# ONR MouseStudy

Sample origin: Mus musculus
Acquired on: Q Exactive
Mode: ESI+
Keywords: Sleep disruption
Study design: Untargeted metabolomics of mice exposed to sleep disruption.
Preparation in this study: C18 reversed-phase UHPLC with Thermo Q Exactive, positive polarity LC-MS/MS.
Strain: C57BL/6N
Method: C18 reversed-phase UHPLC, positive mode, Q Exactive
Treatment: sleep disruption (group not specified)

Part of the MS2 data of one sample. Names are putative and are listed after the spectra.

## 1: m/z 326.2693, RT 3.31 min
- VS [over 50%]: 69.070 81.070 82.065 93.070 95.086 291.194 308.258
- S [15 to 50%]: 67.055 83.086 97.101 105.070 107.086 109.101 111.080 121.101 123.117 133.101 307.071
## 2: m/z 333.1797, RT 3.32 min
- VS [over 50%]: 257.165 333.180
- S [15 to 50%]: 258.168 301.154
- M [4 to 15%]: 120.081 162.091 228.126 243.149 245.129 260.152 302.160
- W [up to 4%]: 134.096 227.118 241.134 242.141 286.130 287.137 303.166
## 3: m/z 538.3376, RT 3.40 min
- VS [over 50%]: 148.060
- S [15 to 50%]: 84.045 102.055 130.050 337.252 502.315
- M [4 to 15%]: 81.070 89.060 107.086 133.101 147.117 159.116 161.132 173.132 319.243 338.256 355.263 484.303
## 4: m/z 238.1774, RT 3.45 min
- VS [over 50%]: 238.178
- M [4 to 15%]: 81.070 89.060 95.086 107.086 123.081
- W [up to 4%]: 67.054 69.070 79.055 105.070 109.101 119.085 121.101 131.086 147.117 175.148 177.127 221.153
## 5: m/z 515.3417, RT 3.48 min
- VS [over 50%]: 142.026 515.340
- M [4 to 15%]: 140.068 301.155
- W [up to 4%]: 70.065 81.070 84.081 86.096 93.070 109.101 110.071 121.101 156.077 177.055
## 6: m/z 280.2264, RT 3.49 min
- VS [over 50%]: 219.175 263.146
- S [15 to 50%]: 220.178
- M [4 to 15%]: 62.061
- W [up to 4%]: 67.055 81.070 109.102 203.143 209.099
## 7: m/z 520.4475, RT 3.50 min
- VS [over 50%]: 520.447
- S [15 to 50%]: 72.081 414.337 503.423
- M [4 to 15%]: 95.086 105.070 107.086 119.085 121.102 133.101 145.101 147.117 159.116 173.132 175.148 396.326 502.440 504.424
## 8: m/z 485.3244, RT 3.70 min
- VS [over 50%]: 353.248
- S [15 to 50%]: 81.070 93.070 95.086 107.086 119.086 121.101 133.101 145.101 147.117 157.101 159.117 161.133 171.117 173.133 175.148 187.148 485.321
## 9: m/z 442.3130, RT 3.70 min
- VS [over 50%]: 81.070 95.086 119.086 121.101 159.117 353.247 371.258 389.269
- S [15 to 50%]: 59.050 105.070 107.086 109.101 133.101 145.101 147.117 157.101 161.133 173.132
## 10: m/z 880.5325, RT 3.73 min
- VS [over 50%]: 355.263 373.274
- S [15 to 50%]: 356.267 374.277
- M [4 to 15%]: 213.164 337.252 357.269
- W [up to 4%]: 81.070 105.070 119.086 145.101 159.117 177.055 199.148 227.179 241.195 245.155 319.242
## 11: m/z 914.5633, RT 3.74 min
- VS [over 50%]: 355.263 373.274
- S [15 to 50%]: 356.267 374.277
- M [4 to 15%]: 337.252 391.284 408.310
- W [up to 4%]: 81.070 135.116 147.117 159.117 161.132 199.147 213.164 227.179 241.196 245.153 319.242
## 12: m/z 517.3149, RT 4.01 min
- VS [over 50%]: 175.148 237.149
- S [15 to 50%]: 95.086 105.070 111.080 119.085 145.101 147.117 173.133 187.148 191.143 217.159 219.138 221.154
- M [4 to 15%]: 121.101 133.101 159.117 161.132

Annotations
1 (326.2693): Composition C19H36NO3+; not identified further.
Peaks: 308.258 C19H34NO2+ (H2O lost); 133.101 C10H13+ (C9H23NO3 lost); 123.117 C9H15+; 111.080 C7H11O+; 109.101 C8H13+; 107.086 C8H11+; 105.070 C8H9+; 97.101 C7H13+; 95.086 C7H11+; 93.070 C7H9+; 83.086 C6H11+; 82.065 C5H8N+; 81.070 C6H9+; 69.070 C5H9+; 67.055 C5H7+
2 (333.1797): Likely formula C18H24N2O4 ([M+H]+, ion C18H25N2O4+).
Peaks: 333.180 C18H25N2O4+ (precursor); 301.154 C17H21N2O3+ (CH4O lost); 257.165 C16H21N2O+ (C2H4O3 lost); 245.129 C14H17N2O2+ (C4H8O2 lost); 243.149 C15H19N2O+ (C3H6O3 lost); 162.091 C10H12NO+ (C8H13NO3 lost); 120.081 C8H10N+
3 (538.3376): Likely formula C29H47NO8 ([M+H]+, ion C29H48NO8+). Likely class: Steroids and steroid derivatives.
Peaks: 502.315 C29H44NO6+ (2 H2O lost); 355.263 C24H35O2+ (C5H13NO6 lost); 173.132 C13H17+; 161.132 C12H17+; 159.116 C12H15+; 148.060 C5H10NO4+; 147.117 C11H15+; 133.101 C10H13+; 130.050 C5H8NO3+; 107.086 C8H11+; 102.055 C4H8NO2+; 84.045 C4H6NO+; 81.070 C6H9+
4 (238.1774): Composition C12H25NNaO2+; not identified further. This ion alone may not settle the call. Confidence 0.98.
Peaks: 238.178 C12H25NNaO2+ (precursor); 147.117 C11H15+ (CH10NNaO2 lost); 123.081 C8H11O+ (C4H14NNaO lost); 119.085 C9H11+ (C3H14NNaO2 lost); 109.101 C8H13+ (C4H12NNaO2 lost); 107.086 C8H11+ (C4H14NNaO2 lost); 105.070 C8H9+ (C4H16NNaO2 lost); 95.086 C7H11+ (C5H14NNaO2 lost); 81.070 C6H9+ (C6H16NNaO2 lost); 79.055 C6H7+ (C6H18NNaO2 lost); 69.070 C5H9+ (C7H16NNaO2 lost); 67.054 C5H7+ (C7H18NNaO2 lost)
5 (515.3417): Not annotated.
6 (280.2264): Likely formula C17H29NO2 ([M+H]+, ion C17H30NO2+).
Ranked candidates for C17H29NO2 [M+H]+: 2,6-ditert-butyl-4-[(2-hydroxyethylamino)methyl]phenol, CC(C)(C)c1cc(CNCCO)cc(C(C)(C)C)c1O, p=35%; not listed, p=65%
Peaks: 219.175 C15H23O+ (C2H7NO lost); 62.061 C2H8NO+
7 (520.4475): Likely formula C31H57N3O3 ([M+H]+, ion C31H58N3O3+). Likely class: Steroids and steroid derivatives.
Ranked candidates for C31H57N3O3 [M+H]+: CC(CCC(=O)O)C1CCC2C3C(O)CC4CC(NCCCNCCCCN)CCC4(C)C3CCC12C, p=9%; CC(CCC(=O)NCCCNCCCCN)C1CCC2C3CC(O)C4CC(O)CCC4(C)C3CCC12C (in silico), p=6%; not listed, p=85%
Peaks: 520.447 C31H58N3O3+ (precursor); 503.423 C31H55N2O3+ (NH3 lost); 502.440 C31H56N3O2+ (H2O lost); 175.148 C13H19+; 173.132 C13H17+; 159.116 C12H15+; 147.117 C11H15+; 145.101 C11H13+; 133.101 C10H13+; 119.085 C9H11+; 107.086 C8H11+; 105.070 C8H9+; 95.086 C7H11+; 72.081 C4H10N+
8 (485.3244): Level 3: related to the [M+H-H2O]+ ion of alisol F, CC1CC(C(O)C(C)(C)O)OC2CC3(C)C(=C12)CC(O)C1C2(C)CCC(=O)C(C)(C)C2CCC13C, with +O -H2 (+13.9793 Da). (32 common, 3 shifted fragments) Ion formula C30H45O5+. Reads as CH2 oxidized to a carbonyl. Treat the relationship as a lead only.
Peaks: 485.321 C30H45O5+ (precursor); 353.248 C24H33O2+ (C6H12O3 lost); 187.148 C14H19+; 175.148 C13H19+; 173.133 C13H17+; 171.117 C13H15+; 161.133 C12H17+; 159.117 C12H15+; 157.101 C12H13+; 147.117 C11H15+; 145.101 C11H13+; 133.101 C10H13+; 119.086 C9H11+; 107.086 C8H11+; 95.086 C7H11+; 93.070 C7H9+; 81.070 C6H9+
9 (442.3130): Likely formula C24H40O6 ([M+NH4]+, ion C24H44NO6+). Likely class: Steroids and steroid derivatives. Confidence 0.96.
Peaks: 389.269 C24H37O4+ (2 H2O + NH3 lost); 371.258 C24H35O3+ (H9NO3 lost); 353.247 C24H33O2+ (H11NO4 lost); 173.132 C13H17+; 161.133 C12H17+; 159.117 C12H15+; 157.101 C12H13+; 147.117 C11H15+; 145.101 C11H13+; 133.101 C10H13+; 119.086 C9H11+; 109.101 C8H13+; 107.086 C8H11+; 105.070 C8H9+; 95.086 C7H11+; 81.070 C6H9+; 59.050 C3H7O+
10 (880.5325): Unassigned.
11 (914.5633): Unknown.
12 (517.3149): Likely formula C30H44O7 ([M+H]+, ion C30H45O7+). Likely class: Prenol lipids.
Peaks: 237.149 C14H21O3+; 221.154 C14H21O2+; 219.138 C14H19O2+; 217.159 C15H21O+; 191.143 C13H19O+; 187.148 C14H19+; 175.148 C13H19+; 173.133 C13H17+; 161.132 C12H17+; 159.117 C12H15+; 147.117 C11H15+; 145.101 C11H13+; 133.101 C10H13+; 119.085 C9H11+; 111.080 C7H11O+; 105.070 C8H9+; 95.086 C7H11+
